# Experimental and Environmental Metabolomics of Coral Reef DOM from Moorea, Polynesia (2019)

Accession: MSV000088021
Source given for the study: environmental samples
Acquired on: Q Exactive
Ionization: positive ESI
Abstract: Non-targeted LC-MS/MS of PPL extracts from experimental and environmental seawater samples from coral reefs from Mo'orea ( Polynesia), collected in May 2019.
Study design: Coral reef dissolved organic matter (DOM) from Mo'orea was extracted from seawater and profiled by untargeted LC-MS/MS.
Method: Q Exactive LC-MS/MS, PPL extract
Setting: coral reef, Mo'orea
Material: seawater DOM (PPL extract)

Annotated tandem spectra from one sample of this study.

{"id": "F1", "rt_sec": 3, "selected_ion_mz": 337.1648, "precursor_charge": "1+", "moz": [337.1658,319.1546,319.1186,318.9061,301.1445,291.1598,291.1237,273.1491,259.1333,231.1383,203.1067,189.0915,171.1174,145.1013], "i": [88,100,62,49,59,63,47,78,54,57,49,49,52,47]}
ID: Likely formula C18H24O6 ([M+H]+, ion C18H25O6+). Estimated probability 0.94.
Peaks:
  145.1013 C11H13+ (C7H12O6 lost)
  171.1174 C13H15+ (C5H10O6 lost)
  189.0915 C12H13O2+ (C6H12O4 lost)
  203.1067 C13H15O2+ (C5H10O4 lost)
  231.1383 C15H19O2+ (C3H6O4 lost)
  259.1333 C16H19O3+ (C2H6O3 lost)
  273.1491 C17H21O3+ (CH2O2 + H2O lost)
  291.1237 C16H19O5+ (C2H6O lost)
  291.1598 C17H23O4+ (CH2O2 lost)
  301.1445 C18H21O4+ (2 H2O lost)
  319.1546 C18H23O5+ (H2O lost)
  337.1658 precursor

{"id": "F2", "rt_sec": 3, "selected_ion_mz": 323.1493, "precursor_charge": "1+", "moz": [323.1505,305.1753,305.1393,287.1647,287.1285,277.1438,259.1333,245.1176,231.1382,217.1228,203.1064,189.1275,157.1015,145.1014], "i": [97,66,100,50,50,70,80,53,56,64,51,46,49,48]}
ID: Likely formula C17H22O6 ([M+H]+, ion C17H23O6+). Estimated probability 0.90.
Peaks:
  145.1014 C11H13+ (C6H10O6 lost)
  157.1015 C12H13+ (C5H10O6 lost)
  189.1275 C13H17O+ (C4H6O5 lost)
  203.1064 C13H15O2+ (C4H8O4 lost)
  217.1228 C14H17O2+ (C3H6O4 lost)
  231.1382 C15H19O2+ (C2H4O4 lost)
  245.1176 C15H17O3+ (C2H6O3 lost)
  259.1333 C16H19O3+ (CH2O2 + H2O lost)
  277.1438 C16H21O4+ (CH2O2 lost)
  287.1285 C17H19O4+ (2 H2O lost)
  305.1393 C17H21O5+ (H2O lost)
  323.1505 precursor

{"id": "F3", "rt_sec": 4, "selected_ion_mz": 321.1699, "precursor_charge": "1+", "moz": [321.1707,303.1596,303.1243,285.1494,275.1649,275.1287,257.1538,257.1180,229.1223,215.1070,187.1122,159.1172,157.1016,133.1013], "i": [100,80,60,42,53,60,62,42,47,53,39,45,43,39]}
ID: Likely formula C18H24O5 ([M+H]+, ion C18H25O5+). Estimated probability 0.87.
Peaks:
  133.1013 C10H13+ (C8H12O5 lost)
  157.1016 C12H13+ (C6H12O5 lost)
  159.1172 C12H15+ (C6H10O5 lost)
  187.1122 C13H15O+ (C5H10O4 lost)
  215.1070 C14H15O2+ (C4H10O3 lost)
  229.1223 C15H17O2+ (C3H8O3 lost)
  257.1180 C16H17O3+ (C2H8O2 lost)
  257.1538 C17H21O2+ (CH2O2 + H2O lost)
  275.1287 C16H19O4+ (C2H6O lost)
  275.1649 C17H23O3+ (CH2O2 lost)
  285.1494 C18H21O3+ (2 H2O lost)
  303.1596 C18H23O4+ (H2O lost)
  321.1707 precursor

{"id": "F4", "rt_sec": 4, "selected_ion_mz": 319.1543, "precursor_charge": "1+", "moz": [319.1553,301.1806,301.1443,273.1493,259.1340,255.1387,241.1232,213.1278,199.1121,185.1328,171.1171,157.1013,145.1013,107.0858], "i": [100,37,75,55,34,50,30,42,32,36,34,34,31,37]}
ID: Ion formula C18H23O5+; adduct and structure open. Estimated probability 1.00.
Peaks:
  107.0858 C8H11+
  145.1013 C11H13+ (C7H10O5 lost)
  157.1013 C12H13+ (C6H10O5 lost)
  171.1171 C13H15+ (C5H8O5 lost)
  185.1328 C14H17+ (C4H6O5 lost)
  199.1121 C14H15O+ (C4H8O4 lost)
  213.1278 C15H17O+ (C3H6O4 lost)
  241.1232 C16H17O2+ (C2H6O3 lost)
  255.1387 C17H19O2+ (CH2O2 + H2O lost)
  259.1340 C16H19O3+ (C2H4O2 lost)
  273.1493 C17H21O3+ (CH2O2 lost)
  301.1443 C18H21O4+ (H2O lost)
  319.1553 precursor

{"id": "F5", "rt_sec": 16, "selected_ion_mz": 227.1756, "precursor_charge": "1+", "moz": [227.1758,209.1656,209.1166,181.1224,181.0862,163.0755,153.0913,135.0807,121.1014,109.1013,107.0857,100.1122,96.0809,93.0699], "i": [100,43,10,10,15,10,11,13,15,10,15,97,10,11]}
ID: Ion formula C12H23N2O2+; adduct and structure open. Estimated probability 0.97.
Peaks:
  93.0699 C7H9+ (C5H14N2O2 lost)
  96.0809 C6H10N+ (C6H13NO2 lost)
  100.1122 C6H14N+ (C6H9NO2 lost)
  107.0857 C8H11+ (C4H12N2O2 lost)
  109.1013 C8H13+ (C4H10N2O2 lost)
  121.1014 C9H13+ (C3H10N2O2 lost)
  135.0807 C9H11O+ (C3H12N2O lost)
  153.0913 C9H13O2+ (C3H10N2 lost)
  181.1224 C11H17O2+ (CH6N2 lost)
  209.1656 C12H21N2O+ (H2O lost)
  227.1758 precursor

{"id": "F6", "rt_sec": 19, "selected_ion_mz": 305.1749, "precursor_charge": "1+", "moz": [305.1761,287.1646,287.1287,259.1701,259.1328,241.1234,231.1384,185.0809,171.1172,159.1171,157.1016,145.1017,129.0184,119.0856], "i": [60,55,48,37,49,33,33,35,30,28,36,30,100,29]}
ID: Ion formula C18H25O4+; adduct and structure open. Estimated probability 1.00.
Peaks:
  119.0856 C9H11+ (C9H14O4 lost)
  129.0184 C5H5O4+ (C13H20 lost)
  145.1017 C11H13+ (C7H12O4 lost)
  157.1016 C12H13+ (C6H12O4 lost)
  159.1171 C12H15+ (C6H10O4 lost)
  171.1172 C13H15+ (C5H10O4 lost)
  185.0809 C9H13O4+ (C9H12 lost)
  231.1384 C15H19O2+ (C3H6O2 lost)
  241.1234 C16H17O2+ (C2H8O2 lost)
  259.1328 C16H19O3+ (C2H6O lost)
  259.1701 C17H23O2+ (CH2O2 lost)
  287.1646 C18H23O3+ (H2O lost)
  305.1761 precursor

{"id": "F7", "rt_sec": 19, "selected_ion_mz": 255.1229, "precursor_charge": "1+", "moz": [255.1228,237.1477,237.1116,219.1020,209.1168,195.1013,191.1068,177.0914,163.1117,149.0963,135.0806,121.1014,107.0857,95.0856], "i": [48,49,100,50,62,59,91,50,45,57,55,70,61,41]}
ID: Likely formula C13H18O5 ([M+H]+, ion C13H19O5+). Estimated probability 0.83.
Structure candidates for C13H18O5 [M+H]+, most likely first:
  0.30 CC1CCC2CC(=O)OC3OC4CCC1C23OO4
  0.06 CC12OCCC3OC(=O)CC4CCCC(O1)C43O2
  0.03 CC12CCC3CCCC4CC(=O)OC(O1)C34OO2
  0.61 other
Peaks:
  95.0856 C7H11+ (C6H8O5 lost)
  107.0857 C8H11+ (C5H8O5 lost)
  121.1014 C9H13+ (C4H6O5 lost)
  135.0806 C9H11O+ (C4H8O4 lost)
  149.0963 C10H13O+ (C3H6O4 lost)
  163.1117 C11H15O+ (C2H4O4 lost)
  177.0914 C11H13O2+ (C2H6O3 lost)
  191.1068 C12H15O2+ (CH2O2 + H2O lost)
  195.1013 C11H15O3+ (C2H4O2 lost)
  209.1168 C12H17O3+ (CH2O2 lost)
  219.1020 C13H15O3+ (2 H2O lost)
  237.1116 C13H17O4+ (H2O lost)
  255.1228 precursor

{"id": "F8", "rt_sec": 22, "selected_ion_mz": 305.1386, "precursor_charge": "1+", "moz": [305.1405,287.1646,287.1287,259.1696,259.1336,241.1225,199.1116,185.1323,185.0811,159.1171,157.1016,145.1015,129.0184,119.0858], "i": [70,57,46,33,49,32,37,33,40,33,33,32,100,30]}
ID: Ion formula C17H21O5+; adduct and structure open. Estimated probability 0.99.
Peaks:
  119.0858 C9H11+ (C8H10O5 lost)
  129.0184 C5H5O4+ (C12H16O lost)
  145.1015 C11H13+ (C6H8O5 lost)
  157.1016 C12H13+ (C5H8O5 lost)
  159.1171 C12H15+ (C5H6O5 lost)
  185.0811 C9H13O4+ (C8H8O lost)
  185.1323 C14H17+ (C3H4O5 lost)
  199.1116 C14H15O+ (C3H6O4 lost)
  241.1225 C16H17O2+ (CH2O2 + H2O lost)
  259.1336 C16H19O3+ (CH2O2 lost)
  287.1287 C17H19O4+ (H2O lost)
  305.1405 precursor

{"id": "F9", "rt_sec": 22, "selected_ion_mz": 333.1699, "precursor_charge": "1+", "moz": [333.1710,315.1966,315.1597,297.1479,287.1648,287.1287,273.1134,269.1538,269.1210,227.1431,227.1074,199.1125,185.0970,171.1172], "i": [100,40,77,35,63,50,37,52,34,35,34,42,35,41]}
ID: Ion formula C19H25O5+; adduct and structure open. Estimated probability 1.00.
Peaks:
  171.1172 C13H15+ (C6H10O5 lost)
  185.0970 C13H13O+ (C6H12O4 lost)
  199.1125 C14H15O+ (C5H10O4 lost)
  227.1074 C15H15O2+ (C4H10O3 lost)
  227.1431 C16H19O+ (C3H6O4 lost)
  269.1538 C18H21O2+ (CH2O2 + H2O lost)
  273.1134 C16H17O4+ (C3H8O lost)
  287.1287 C17H19O4+ (C2H6O lost)
  287.1648 C18H23O3+ (CH2O2 lost)
  315.1597 C19H23O4+ (H2O lost)
  333.1710 precursor

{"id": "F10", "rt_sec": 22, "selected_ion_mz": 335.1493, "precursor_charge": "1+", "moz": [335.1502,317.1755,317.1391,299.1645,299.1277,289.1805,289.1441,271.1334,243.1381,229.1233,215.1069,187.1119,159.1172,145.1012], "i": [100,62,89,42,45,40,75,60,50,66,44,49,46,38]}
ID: Likely formula C18H22O6 ([M+H]+, ion C18H23O6+). Estimated probability 0.73.
Peaks:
  145.1012 C11H13+ (C7H10O6 lost)
  159.1172 C12H15+ (C6H8O6 lost)
  187.1119 C13H15O+ (C5H8O5 lost)
  215.1069 C14H15O2+ (C4H8O4 lost)
  229.1233 C15H17O2+ (C3H6O4 lost)
  243.1381 C16H19O2+ (C2H4O4 lost)
  271.1334 C17H19O3+ (CH2O2 + H2O lost)
  289.1441 C17H21O4+ (CH2O2 lost)
  299.1277 C18H19O4+ (2 H2O lost)
  317.1391 C18H21O5+ (H2O lost)
  335.1502 precursor

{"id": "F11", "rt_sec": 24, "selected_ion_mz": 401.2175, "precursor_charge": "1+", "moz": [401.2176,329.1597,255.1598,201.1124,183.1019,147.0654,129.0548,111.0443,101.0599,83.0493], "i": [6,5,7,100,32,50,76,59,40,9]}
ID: Ion formula C20H33O8+; adduct and structure open. Estimated probability 1.00.
Peaks:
  83.0493 C5H7O+
  101.0599 C5H9O2+
  111.0443 C6H7O2+
  129.0548 C6H9O3+
  147.0654 C6H11O4+
  183.1019 C10H15O3+
  201.1124 C10H17O4+
  255.1598 C14H23O4+ (C6H10O4 lost)
  329.1597 C16H25O7+ (C4H8O lost)
  401.2176 precursor

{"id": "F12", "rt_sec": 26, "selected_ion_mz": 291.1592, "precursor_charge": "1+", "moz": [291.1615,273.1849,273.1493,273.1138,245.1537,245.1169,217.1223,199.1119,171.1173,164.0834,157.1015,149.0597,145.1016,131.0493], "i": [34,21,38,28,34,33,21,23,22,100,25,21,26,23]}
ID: Ion formula C17H23O4+; adduct and structure open. Estimated probability 1.00.
Peaks:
  131.0493 C9H7O+ (C8H16O3 lost)
  145.1016 C11H13+ (C6H10O4 lost)
  149.0597 C9H9O2+ (C8H14O2 lost)
  157.1015 C12H13+ (C5H10O4 lost)
  164.0834 C10H12O2+•
  171.1173 C13H15+ (C4H8O4 lost)
  199.1119 C14H15O+ (C3H8O3 lost)
  217.1223 C14H17O2+ (C3H6O2 lost)
  245.1169 C15H17O3+ (C2H6O lost)
  245.1537 C16H21O2+ (CH2O2 lost)
  273.1493 C17H21O3+ (H2O lost)
  291.1615 precursor
